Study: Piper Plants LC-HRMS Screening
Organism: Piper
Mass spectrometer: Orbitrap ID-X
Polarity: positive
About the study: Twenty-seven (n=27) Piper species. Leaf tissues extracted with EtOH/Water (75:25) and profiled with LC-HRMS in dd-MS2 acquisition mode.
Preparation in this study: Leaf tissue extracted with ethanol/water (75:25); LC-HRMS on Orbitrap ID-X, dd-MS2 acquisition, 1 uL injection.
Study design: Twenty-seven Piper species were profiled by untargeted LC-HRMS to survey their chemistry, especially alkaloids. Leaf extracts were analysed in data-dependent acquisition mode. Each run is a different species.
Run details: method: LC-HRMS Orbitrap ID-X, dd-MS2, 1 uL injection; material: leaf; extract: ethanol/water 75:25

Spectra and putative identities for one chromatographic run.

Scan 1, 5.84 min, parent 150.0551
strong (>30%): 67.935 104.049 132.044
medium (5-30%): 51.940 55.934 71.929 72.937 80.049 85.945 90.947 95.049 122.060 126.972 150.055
Ion C8H8NO2+, likely [M+H]+ of C8H7NO2; structure open.
Peak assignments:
150.055: precursor
132.044: C8H6NO+
122.060: C7H8NO+
104.049: C7H6N+
95.049: C6H7O+
80.049: C5H6N+
Ranked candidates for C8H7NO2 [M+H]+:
5,6-Dihydroxyindole, Oc1cc2cc[nH]c2cc1O 0.17
3H-indole-2,3-diol, OC1=Nc2ccccc2C1O 0.04
something else 0.79

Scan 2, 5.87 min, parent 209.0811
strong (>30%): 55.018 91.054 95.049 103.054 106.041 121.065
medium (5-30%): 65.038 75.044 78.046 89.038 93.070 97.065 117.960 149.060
The ion is C11H13O4+.
Peak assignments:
149.060: C9H9O2+
121.065: C8H9O+
106.041: C7H6O+•
103.054: C8H7+
97.065: C6H9O+
95.049: C6H7O+
93.070: C7H9+
91.054: C7H7+
89.038: C7H5+
78.046: C6H6+•
75.044: C3H7O2+
65.038: C5H5+
55.018: C3H3O+

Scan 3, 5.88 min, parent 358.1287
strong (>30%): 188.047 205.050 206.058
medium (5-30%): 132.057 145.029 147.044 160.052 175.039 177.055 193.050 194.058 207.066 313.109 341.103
The ion is C19H20NO6+.
Peak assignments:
206.058: C11H10O4+•
205.050: C11H9O4+
194.058: C10H10O4+•
193.050: C10H9O4+
188.047: C11H8O3+•
177.055: C10H9O3+
175.039: C10H7O3+
160.052: C10H8O2+•
147.044: C9H7O2+
145.029: C9H5O2+
132.057: C9H8O+•

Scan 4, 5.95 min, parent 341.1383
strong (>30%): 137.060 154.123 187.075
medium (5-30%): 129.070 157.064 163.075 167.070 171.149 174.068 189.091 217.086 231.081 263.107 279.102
The ion is C20H21O5+.
Peak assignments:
263.107: C18H15O2+
231.081: C17H11O+
217.086: C13H13O3+
189.091: C12H13O2+
187.075: C12H11O2+
174.068: C11H10O2+•
167.070: C9H11O3+
163.075: C10H11O2+
157.064: C11H9O+
137.060: C8H9O2+
129.070: C10H9+

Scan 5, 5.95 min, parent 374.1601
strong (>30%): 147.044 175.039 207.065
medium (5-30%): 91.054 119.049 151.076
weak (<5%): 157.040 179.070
The ion is C20H24NO6+.
Peak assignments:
207.065: C11H11O4+
175.039: C10H7O3+
151.076: C9H11O2+
147.044: C9H7O2+
119.049: C8H7O+
91.054: C7H7+

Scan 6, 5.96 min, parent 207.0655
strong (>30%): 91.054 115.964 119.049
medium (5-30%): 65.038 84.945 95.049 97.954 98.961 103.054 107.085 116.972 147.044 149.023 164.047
The ion is C11H11O4+.
Peak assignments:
164.047: C9H8O3+•
149.023: C8H5O3+
147.044: C9H7O2+
119.049: C8H7O+
107.085: C8H11+
103.054: C8H7+
95.049: C6H7O+
91.054: C7H7+
65.038: C5H5+
Ranked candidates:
Sinapic acid, COc1cc(C=CC(=O)O)cc(OC)c1O as [M+H-H2O]+ 0.30
3-(4-hydroxy-3,5-dimethoxyphenyl)prop-2-ynal, COc1cc(C#CC=O)cc(OC)c1O as [M+H]+ 0.06
something else 0.64

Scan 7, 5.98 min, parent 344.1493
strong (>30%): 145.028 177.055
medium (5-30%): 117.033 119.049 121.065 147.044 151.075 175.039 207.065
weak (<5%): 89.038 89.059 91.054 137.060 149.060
Level 3: C19H21NO5 | [M+H]+ | n-feruloyl-3-methoxytyramine or isomer | Oc1ccc(C=CC(O)=NCCc2ccc(O)c(OC)c2)cc1OC.
Peak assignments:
177.055: C10H9O3+
151.075: C9H11O2+
149.060: C9H9O2+
145.028: C9H5O2+
119.049: C8H7O+
117.033: C8H5O+

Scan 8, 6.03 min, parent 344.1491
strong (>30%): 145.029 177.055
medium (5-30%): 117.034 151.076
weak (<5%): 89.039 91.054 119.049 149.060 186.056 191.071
Putatively n-feruloyl-3-methoxytyramine (C19H21NO5, [M+H]+): C(=CC(O)=NCCc1ccc(O)c(OC)c1)c1ccc(O)c(OC)c1.
Peak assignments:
177.055: C10H9O3+
151.076: C9H11O2+
149.060: C9H9O2+
145.029: C9H5O2+
119.049: C8H7O+
117.034: C8H5O+

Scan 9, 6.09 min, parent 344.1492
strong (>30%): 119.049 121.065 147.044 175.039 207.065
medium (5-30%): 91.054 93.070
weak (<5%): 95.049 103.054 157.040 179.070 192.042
Neutral formula C19H21NO5 ([M+H]+); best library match N-trans-Sinapoyltyramine, SMILES COc1cc(C=CC(=O)NCCc2ccc(O)cc2)cc(OC)c1O.
Peak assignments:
207.065: C11H11O4+ from *C(=O)C=Cc1cc(OC)c(O)c(OC)c1
179.070: C10H11O3+ from *C=Cc1cc(OC)c(O)c(OC)c1
175.039: C10H7O3+
147.044: C9H7O2+ coumaroyl acylium
121.065: C8H9O+ from *CCc1ccc(O)cc1
119.049: C8H7O+
103.054: C8H7+
93.070: C7H9+
91.054: C7H7+ benzyl/tropylium

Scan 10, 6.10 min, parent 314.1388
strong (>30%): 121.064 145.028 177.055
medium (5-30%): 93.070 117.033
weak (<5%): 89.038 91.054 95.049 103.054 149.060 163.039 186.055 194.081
Neutral formula C18H19NO4 ([M+H]+); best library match feruloyltyramine, SMILES COc1cc(C=CC(=O)NCCc2ccc(O)cc2)ccc1O.
Peak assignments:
194.081: C10H12NO3+ from *NC(=O)C=Cc1ccc(O)c(OC)c1
177.055: C10H9O3+ feruloyl acylium
149.060: C9H9O2+ from *C=Cc1ccc(O)c(OC)c1
145.028: C9H5O2+
121.064: C8H9O+ from *CCc1ccc(O)cc1
117.033: C8H5O+
103.054: C8H7+
93.070: C7H9+
91.054: C7H7+ benzyl/tropylium

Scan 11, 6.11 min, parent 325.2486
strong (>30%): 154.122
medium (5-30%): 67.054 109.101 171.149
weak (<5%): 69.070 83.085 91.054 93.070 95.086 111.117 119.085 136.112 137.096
Ion C18H33N2O3+, likely [M+H]+ of C18H32N2O3; structure open.
Peak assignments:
171.149: C9H19N2O+
154.122: C9H16NO+
137.096: C9H13O+
109.101: C8H13+
67.054: C5H7+

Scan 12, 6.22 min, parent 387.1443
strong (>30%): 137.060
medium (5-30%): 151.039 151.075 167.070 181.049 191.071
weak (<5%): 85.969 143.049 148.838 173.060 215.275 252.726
The ion is C21H23O7+.
Peak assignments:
191.071: C11H11O3+
181.049: C9H9O4+
167.070: C9H11O3+
151.075: C9H11O2+
151.039: C8H7O3+
143.049: C10H7O+
137.060: C8H9O2+

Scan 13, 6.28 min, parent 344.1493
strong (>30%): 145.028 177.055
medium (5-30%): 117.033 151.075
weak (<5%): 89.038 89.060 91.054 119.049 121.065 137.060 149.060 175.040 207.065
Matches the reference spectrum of n-feruloyl-3-methoxytyramine. Formula C19H21NO5, ion [M+H]+, structure COc1cc(C=CC(O)=NCCc2ccc(O)c(OC)c2)ccc1O.
Peak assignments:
177.055: C10H9O3+
151.075: C9H11O2+
149.060: C9H9O2+
145.028: C9H5O2+
119.049: C8H7O+
117.033: C8H5O+

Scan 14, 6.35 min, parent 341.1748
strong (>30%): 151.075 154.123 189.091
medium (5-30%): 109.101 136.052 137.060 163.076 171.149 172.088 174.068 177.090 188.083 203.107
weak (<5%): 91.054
The ion is C21H25O4+.
Peak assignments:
203.107: C13H15O2+
189.091: C12H13O2+
177.090: C11H13O2+
172.088: C12H12O+•
163.076: C10H11O2+
151.075: C9H11O2+
137.060: C8H9O2+
136.052: C8H8O2+•
109.101: C8H13+
91.054: C7H7+

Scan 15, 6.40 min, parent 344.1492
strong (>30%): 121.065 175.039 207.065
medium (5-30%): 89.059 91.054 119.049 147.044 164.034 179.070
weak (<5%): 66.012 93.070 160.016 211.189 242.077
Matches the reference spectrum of N-trans-Sinapoyltyramine. Formula C19H21NO5, ion [M+H]+, structure COc1cc(C=CC(=O)NCCc2ccc(O)cc2)cc(OC)c1O.
Peak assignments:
207.065: C11H11O4+ from *C(=O)C=Cc1cc(OC)c(O)c(OC)c1
179.070: C10H11O3+ from *C=Cc1cc(OC)c(O)c(OC)c1
175.039: C10H7O3+
147.044: C9H7O2+ coumaroyl acylium
121.065: C8H9O+ from *CCc1ccc(O)cc1
119.049: C8H7O+
93.070: C7H9+
91.054: C7H7+ benzyl/tropylium

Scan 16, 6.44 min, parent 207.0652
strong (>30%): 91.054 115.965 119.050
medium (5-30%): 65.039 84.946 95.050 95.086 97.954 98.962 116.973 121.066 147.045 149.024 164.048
The ion is C11H11O4+.
Peak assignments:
119.050: C8H7O+
95.050: C6H7O+
91.054: C7H7+
65.039: C5H5+
Ranked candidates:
Sinapic acid, COc1cc(C=CC(=O)O)cc(OC)c1O as [M+H-H2O]+ 0.30
3-(4-hydroxy-3,5-dimethoxyphenyl)prop-2-ynal, COc1cc(C#CC=O)cc(OC)c1O as [M+H]+ 0.06
something else 0.64

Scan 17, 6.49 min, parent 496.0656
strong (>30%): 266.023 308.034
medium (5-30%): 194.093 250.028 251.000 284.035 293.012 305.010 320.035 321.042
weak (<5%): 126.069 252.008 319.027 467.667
No confident match or formula.

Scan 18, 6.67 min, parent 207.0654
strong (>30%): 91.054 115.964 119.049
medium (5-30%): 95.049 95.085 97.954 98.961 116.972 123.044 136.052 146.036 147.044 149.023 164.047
The ion is C11H11O4+.
Peak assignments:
164.047: C9H8O3+•
149.023: C8H5O3+
147.044: C9H7O2+
123.044: C7H7O2+
119.049: C8H7O+
95.049: C6H7O+
91.054: C7H7+
Ranked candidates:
Sinapic acid, COc1cc(C=CC(=O)O)cc(OC)c1O as [M+H-H2O]+ 0.30
3-(4-hydroxy-3,5-dimethoxyphenyl)prop-2-ynal, COc1cc(C#CC=O)cc(OC)c1O as [M+H]+ 0.06
something else 0.64

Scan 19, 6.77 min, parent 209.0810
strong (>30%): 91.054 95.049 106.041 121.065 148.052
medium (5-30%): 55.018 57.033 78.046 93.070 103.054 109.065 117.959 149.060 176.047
The ion is C11H13O4+.
Peak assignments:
176.047: C10H8O3+•
149.060: C9H9O2+
148.052: C9H8O2+•
121.065: C8H9O+
109.065: C7H9O+
106.041: C7H6O+•
103.054: C8H7+
95.049: C6H7O+
93.070: C7H9+
91.054: C7H7+
78.046: C6H6+•
57.033: C3H5O+
55.018: C3H3O+

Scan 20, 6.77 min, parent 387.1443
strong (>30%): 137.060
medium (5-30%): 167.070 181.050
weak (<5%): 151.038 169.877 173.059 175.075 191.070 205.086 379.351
The ion is C21H23O7+.
Peak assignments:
191.070: C11H11O3+
181.050: C9H9O4+
173.059: C11H9O2+
167.070: C9H11O3+
151.038: C8H7O3+
137.060: C8H9O2+

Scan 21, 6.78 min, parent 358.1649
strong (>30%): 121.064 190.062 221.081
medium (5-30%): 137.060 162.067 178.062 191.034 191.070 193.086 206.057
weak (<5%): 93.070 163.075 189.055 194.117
The ion is C20H24NO5+. Class: Cinnamic acids and derivatives.
Peak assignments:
221.081: C12H13O4+
206.057: C11H10O4+•
193.086: C11H13O3+
191.070: C11H11O3+
191.034: C10H7O4+
190.062: C11H10O3+•
137.060: C8H9O2+
121.064: C8H9O+

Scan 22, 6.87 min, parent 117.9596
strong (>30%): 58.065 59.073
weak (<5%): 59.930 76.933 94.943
Not annotated.

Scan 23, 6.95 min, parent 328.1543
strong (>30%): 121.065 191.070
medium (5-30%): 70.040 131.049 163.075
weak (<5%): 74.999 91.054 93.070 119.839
The ion is C19H22NO4+.
Peak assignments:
191.070: C11H11O3+
163.075: C10H11O2+
131.049: C9H7O+
121.065: C8H9O+

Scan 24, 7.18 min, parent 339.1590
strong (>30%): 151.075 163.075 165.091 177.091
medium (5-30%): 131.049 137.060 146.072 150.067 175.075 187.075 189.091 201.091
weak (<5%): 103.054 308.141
The ion is C21H23O4+.
Peak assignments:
201.091: C13H13O2+
189.091: C12H13O2+
187.075: C12H11O2+
177.091: C11H13O2+
175.075: C11H11O2+
165.091: C10H13O2+
163.075: C10H11O2+
151.075: C9H11O2+
137.060: C8H9O2+
131.049: C9H7O+
103.054: C8H7+

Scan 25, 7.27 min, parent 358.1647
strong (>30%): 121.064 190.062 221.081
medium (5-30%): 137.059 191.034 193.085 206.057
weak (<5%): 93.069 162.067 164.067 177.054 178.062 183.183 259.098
The ion is C20H24NO5+.
Peak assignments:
221.081: C12H13O4+
193.085: C11H13O3+
191.034: C10H7O4+
190.062: C11H10O3+•
137.059: C8H9O2+
121.064: C8H9O+
93.069: C7H9+

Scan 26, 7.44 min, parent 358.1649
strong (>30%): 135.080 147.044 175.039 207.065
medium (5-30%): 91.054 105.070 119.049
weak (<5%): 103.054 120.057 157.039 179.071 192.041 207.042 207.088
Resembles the [M+H]+ spectrum of N-trans-Sinapoyltyramine (COc1cc(C=CC(=O)NCCc2ccc(O)cc2)cc(OC)c1O, m/z 344.1492); the precursor differs by +CH2. Ion C20H24NO5+, neutral C20H23NO5. The link is tentative.
Peak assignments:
207.065: C11H11O4+
179.071: C10H11O3+
175.039: C10H7O3+
147.044: C9H7O2+
135.080: C9H11O+
119.049: C8H7O+
105.070: C8H9+
103.054: C8H7+
91.054: C7H7+

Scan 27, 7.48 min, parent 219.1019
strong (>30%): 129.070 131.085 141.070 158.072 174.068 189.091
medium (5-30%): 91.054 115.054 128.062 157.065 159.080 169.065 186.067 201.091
The ion is C13H15O3+.
Peak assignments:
201.091: C13H13O2+
189.091: C12H13O2+
186.067: C12H10O2+•
174.068: C11H10O2+•
169.065: C12H9O+
159.080: C11H11O+
158.072: C11H10O+•
157.065: C11H9O+
141.070: C11H9+
131.085: C10H11+
129.070: C10H9+
128.062: C10H8+•
115.054: C9H7+
91.054: C7H7+

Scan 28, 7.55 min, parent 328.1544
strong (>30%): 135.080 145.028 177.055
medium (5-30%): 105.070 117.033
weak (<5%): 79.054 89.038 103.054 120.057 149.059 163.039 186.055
The ion is C19H22NO4+. Class: Phenols.
Peak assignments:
177.055: C10H9O3+
145.028: C9H5O2+
135.080: C9H11O+
117.033: C8H5O+
105.070: C8H9+

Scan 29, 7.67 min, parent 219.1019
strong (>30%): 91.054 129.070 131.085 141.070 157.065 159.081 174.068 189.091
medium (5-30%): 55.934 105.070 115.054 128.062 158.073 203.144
The ion is C13H15O3+.
Peak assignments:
189.091: C12H13O2+
174.068: C11H10O2+•
159.081: C11H11O+
158.073: C11H10O+•
157.065: C11H9O+
141.070: C11H9+
131.085: C10H11+
129.070: C10H9+
128.062: C10H8+•
115.054: C9H7+
105.070: C8H9+
91.054: C7H7+

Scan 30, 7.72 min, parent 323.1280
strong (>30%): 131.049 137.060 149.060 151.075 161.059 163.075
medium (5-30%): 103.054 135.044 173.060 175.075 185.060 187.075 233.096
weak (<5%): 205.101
The ion is C20H19O4+.
Peak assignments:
233.096: C17H13O+
205.101: C16H13+
187.075: C12H11O2+
185.060: C12H9O2+
175.075: C11H11O2+
173.060: C11H9O2+
163.075: C10H11O2+
161.059: C10H9O2+
151.075: C9H11O2+
149.060: C9H9O2+
137.060: C8H9O2+
135.044: C8H7O2+
131.049: C9H7O+
103.054: C8H7+

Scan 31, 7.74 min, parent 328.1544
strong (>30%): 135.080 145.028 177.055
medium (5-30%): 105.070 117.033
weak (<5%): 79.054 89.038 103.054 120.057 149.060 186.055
The ion is C19H22NO4+. Class: Phenols.
Peak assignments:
177.055: C10H9O3+
145.028: C9H5O2+
135.080: C9H11O+
117.033: C8H5O+
105.070: C8H9+

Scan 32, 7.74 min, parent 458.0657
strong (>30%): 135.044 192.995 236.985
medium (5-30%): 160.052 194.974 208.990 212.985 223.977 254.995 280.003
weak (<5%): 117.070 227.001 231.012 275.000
No confident match or formula.

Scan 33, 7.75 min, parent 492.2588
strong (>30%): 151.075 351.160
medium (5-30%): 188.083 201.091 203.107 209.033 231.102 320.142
No annotation.
